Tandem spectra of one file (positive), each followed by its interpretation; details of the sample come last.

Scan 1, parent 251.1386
Mz 107.0852 Int 319
Mz 120.0804 Int 9154 "C8H10N+"
Mz 121.0644 Int 402 "C8H9O+"
Mz 121.0756 Int 417 "C7H9N2+"
Mz 159.0799 Int 303
Mz 163.0748 Int 923 "C10H11O2+ (C3H8N2O lost)"
Mz 177.0900 Int 339
Mz 180.1013 Int 9999 "C10H14NO2+ (C3H5NO lost)"
Mz 191.0686 Int 489
Mz 191.1186 Int 1028
Mz 205.0827 Int 472
Mz 219.1124 Int 1083 "C12H15N2O2+ (CH4O lost)"
Mz 251.1384 Int 3327 "C13H19N2O3+ (precursor)"
Interpretation: Ion formula C13H19N2O3+; adduct and structure open. Likely class: Carboxylic acids and derivatives. RT 278 s.

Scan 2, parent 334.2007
Mz 70.0650 Int 114 "C4H8N+"
Mz 86.0962 Int 154 "C5H12N+"
Mz 96.0805 Int 100 "C6H10N+"
Mz 120.0805 Int 109 "C8H10N+"
Mz 124.1117 Int 91 "C8H14N+"
Mz 145.1011 Int 84 "C11H13+"
Mz 176.1431 Int 99 "C12H18N+"
Mz 182.1171 Int 424 "C10H16NO2+"
Mz 190.1216 Int 125 "C12H16NO+"
Mz 256.0985 Int 88
Mz 270.1154 Int 82
Mz 274.1098 Int 153
Mz 274.1458 Int 86
Mz 288.1254 Int 174
Mz 316.1214 Int 296
Mz 316.1558 Int 165
Mz 316.1894 Int 1145 "C19H26NO3+ (H2O lost)"
Mz 334.2007 Int 9999 "C19H28NO4+ (precursor)"
Interpretation: Ion C19H28NO4+, likely [M+H]+ of C19H27NO4; structure open. RT 280 s.
Ranked candidates for C19H27NO4 [M+H]+: Drotebanol, COc1ccc2c(c1OC)C13CCN(C)C(C2)C1(O)CCC(O)C3 (0.23); C=C1CC(O)C2C(OC(=O)C2N2CCCCC2)C2C(C)C(=O)CC12 (0.05); other (0.72)

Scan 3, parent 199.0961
Mz 79.0539 Int 921 "C6H7+"
Mz 85.0281 Int 806 "C4H5O2+"
Mz 91.0538 Int 1734 "C7H7+"
Mz 93.0695 Int 6542 "C7H9+"
Mz 95.0488 Int 676 "C6H7O+"
Mz 107.0487 Int 1146 "C7H7O+ (C3H8O3 lost)"
Mz 107.0852 Int 1526 "C8H11+ (C2H4O4 lost)"
Mz 117.0694 Int 2095 "C9H9+ (CH6O4 lost)"
Mz 121.0644 Int 1462 "C8H9O+ (C2H6O3 lost)"
Mz 135.0799 Int 9999 "C9H11O+ (CH2O2 + H2O lost)"
Mz 139.0385 Int 1296 "C7H7O3+ (C3H8O lost)"
Mz 139.0750 Int 892 "C8H11O2+ (C2H4O2 lost)"
Mz 145.0642 Int 917 "C10H9O+ (3 H2O lost)"
Mz 153.0904 Int 3449 "C9H13O2+ (CH2O2 lost)"
Mz 163.0747 Int 6542 "C10H11O2+ (2 H2O lost)"
Mz 181.0743 Int 1058
Mz 181.0856 Int 1482 "C10H13O3+ (H2O lost)"
Mz 199.0955 Int 3642 "C10H15O4+ (precursor)"
Interpretation: Ion formula C10H15O4+; adduct and structure open. RT 276 s.

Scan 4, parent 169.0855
Mz 69.0334 Int 3091 "C4H5O+"
Mz 79.0539 Int 328
Mz 81.0696 Int 1878 "C6H9+ (C3H4O3 lost)"
Mz 83.0489 Int 436 "C5H7O+ (C4H6O2 lost)"
Mz 85.0644 Int 1109 "C5H9O+ (C4H4O2 lost)"
Mz 95.0487 Int 555 "C6H7O+ (C3H6O2 lost)"
Mz 95.0851 Int 1531 "C7H11+ (C2H2O3 lost)"
Mz 99.0800 Int 1714 "C6H11O+ (C3H2O2 lost)"
Mz 109.0644 Int 5912 "C7H9O+ (C2H4O2 lost)"
Mz 111.0436 Int 9999 "C6H7O2+ (C3H6O lost)"
Mz 123.0800 Int 5502 "C8H11O+ (CH2O2 lost)"
Mz 127.0749 Int 6684 "C7H11O2+ (C2H2O lost)"
Mz 141.0905 Int 3191 "C8H13O2+ (CO lost)"
Mz 151.0748 Int 2224 "C9H11O2+ (H2O lost)"
Mz 169.0858 Int 5561 "C9H13O3+ (precursor)"
Interpretation: Ion formula C9H13O3+; adduct and structure open. RT 273 s.
Ranked candidates for C9H12O3 [M+H]+: 3-methyl-2-(3-oxobutyl)-2H-furan-5-one, CC(=O)CCC1OC(=O)C=C1C (0.18); Epoxyoxophorone, CC1(C)CC(=O)C2OC2(C)C1=O (0.04); 2-(3-oxobutyl)cyclopentane-1,3-dione, CC(=O)CCC1C(=O)CCC1=O (0.03); CC(=O)CCC1=C(C)COC1=O (in silico) (0.03); other (0.72)

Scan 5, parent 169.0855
Mz 69.0698 Int 364
Mz 70.0731 Int 391
Mz 79.0539 Int 613 "C6H7+ (C3H6O3 lost)"
Mz 81.0696 Int 4448 "C6H9+ (C3H4O3 lost)"
Mz 95.0488 Int 1125 "C6H7O+ (C3H6O2 lost)"
Mz 95.0851 Int 1280 "C7H11+ (C2H2O3 lost)"
Mz 99.0437 Int 1008 "C5H7O2+ (C4H6O lost)"
Mz 99.0800 Int 490 "C6H11O+ (C3H2O2 lost)"
Mz 109.0644 Int 9999 "C7H9O+ (C2H4O2 lost)"
Mz 109.1008 Int 420
Mz 111.0436 Int 1633 "C6H7O2+ (C3H6O lost)"
Mz 111.0801 Int 556 "C7H11O+ (C2H2O2 lost)"
Mz 123.0800 Int 5297 "C8H11O+ (CH2O2 lost)"
Mz 127.0748 Int 855 "C7H11O2+ (C2H2O lost)"
Mz 141.0742 Int 380
Mz 141.0904 Int 558 "C8H13O2+ (CO lost)"
Mz 151.0748 Int 922 "C9H11O2+ (H2O lost)"
Mz 169.0858 Int 1243 "C9H13O3+ (precursor)"
Interpretation: Ion formula C9H13O3+; adduct and structure open. RT 281 s.

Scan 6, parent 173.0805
Mz 67.0542 Int 2812 "C5H7+"
Mz 71.0490 Int 2221 "C4H7O+"
Mz 79.0540 Int 1880 "C6H7+ (C2H6O4 lost)"
Mz 85.0282 Int 545 "C4H5O2+ (C4H8O2 lost)"
Mz 85.0645 Int 9999 "C5H9O+ (C3H4O3 lost)"
Mz 95.0488 Int 5419 "C6H7O+ (C2H6O3 lost)"
Mz 95.0851 Int 496 "C7H11+ (CH2O4 lost)"
Mz 99.0436 Int 419 "C5H7O2+ (C3H6O2 lost)"
Mz 113.0593 Int 6503 "C6H9O2+ (C2H4O2 lost)"
Mz 117.0694 Int 619
Mz 123.0436 Int 9169 "C7H7O2+ (CH6O2 lost)"
Mz 127.0749 Int 6396 "C7H11O2+ (CH2O2 lost)"
Mz 131.0852 Int 419
Mz 141.0542 Int 1531 "C7H9O3+ (CH4O lost)"
Mz 145.0644 Int 725
Mz 145.1007 Int 1110
Mz 155.0696 Int 743 "C8H11O3+ (H2O lost)"
Mz 159.0646 Int 1359 "C7H11O4+ (CH2 lost)"
Interpretation: Ion formula C8H13O4+; adduct and structure open. RT 281 s.

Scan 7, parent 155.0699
Mz 55.0544 Int 897 "C4H7+"
Mz 67.0542 Int 7826 "C5H7+ (C3H4O3 lost)"
Mz 79.0540 Int 3889 "C6H7+ (C2H4O3 lost)"
Mz 81.0696 Int 1799 "C6H9+ (C2H2O3 lost)"
Mz 85.0645 Int 9145 "C5H9O+ (C3H2O2 lost)"
Mz 93.0695 Int 840 "C7H9+ (CH2O3 lost)"
Mz 95.0488 Int 9999 "C6H7O+ (C2H4O2 lost)"
Mz 95.0851 Int 4209
Mz 109.0644 Int 2834 "C7H9O+ (CH2O2 lost)"
Mz 109.1008 Int 2376
Mz 113.0592 Int 958 "C6H9O2+ (C2H2O lost)"
Mz 123.0073 Int 956
Mz 123.0436 Int 9398 "C7H7O2+ (CH4O lost)"
Mz 123.0799 Int 760
Mz 127.0748 Int 1036 "C7H11O2+ (CO lost)"
Mz 137.0593 Int 2036 "C8H9O2+ (H2O lost)"
Mz 137.0956 Int 1686
Mz 155.0697 Int 2527 "C8H11O3+ (precursor)"
Interpretation: Ion formula C8H11O3+; adduct and structure open. RT 280 s.

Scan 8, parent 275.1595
Mz 84.0441 Int 2563 "C4H6NO+"
Mz 86.0961 Int 9999 "C5H12N+"
Mz 130.0496 Int 926 "C5H8NO3+"
Mz 146.1171 Int 6991 "C7H16NO2+"
Mz 175.0861 Int 3047
Mz 184.1332 Int 384 "C10H18NO2+ (C2H5NO3 lost)"
Mz 198.1119 Int 481 "C10H16NO3+ (C2H7NO2 lost)"
Mz 212.1273 Int 613 "C11H18NO3+ (CH5NO2 lost)"
Mz 257.1278 Int 976
Mz 258.1329 Int 1296 "C12H20NO5+ (NH3 lost)"
Mz 275.1619 Int 707 "C12H23N2O5+ (precursor)"
Interpretation: Level 3: related to the [M+H]+ ion of gamma-Glutamylleucine, CC(C)CC(N=C(O)CCC(N)C(=O)O)C(=O)O, with +CH2 (+14.0157 Da). That gives C12H22N2O5 ([M+H]+). Reads as one more CH2 (methylated form or homolog). The link is tentative. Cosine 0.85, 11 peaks. RT 274 s.

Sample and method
Source given for the study: environmental samples
Preparation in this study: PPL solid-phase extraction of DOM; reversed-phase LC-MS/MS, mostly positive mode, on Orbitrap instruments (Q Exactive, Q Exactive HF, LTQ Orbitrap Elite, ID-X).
Extract: PPL solid-phase extraction
Material: algae extract 15% in marine DOM
Method: laboratory 16
Data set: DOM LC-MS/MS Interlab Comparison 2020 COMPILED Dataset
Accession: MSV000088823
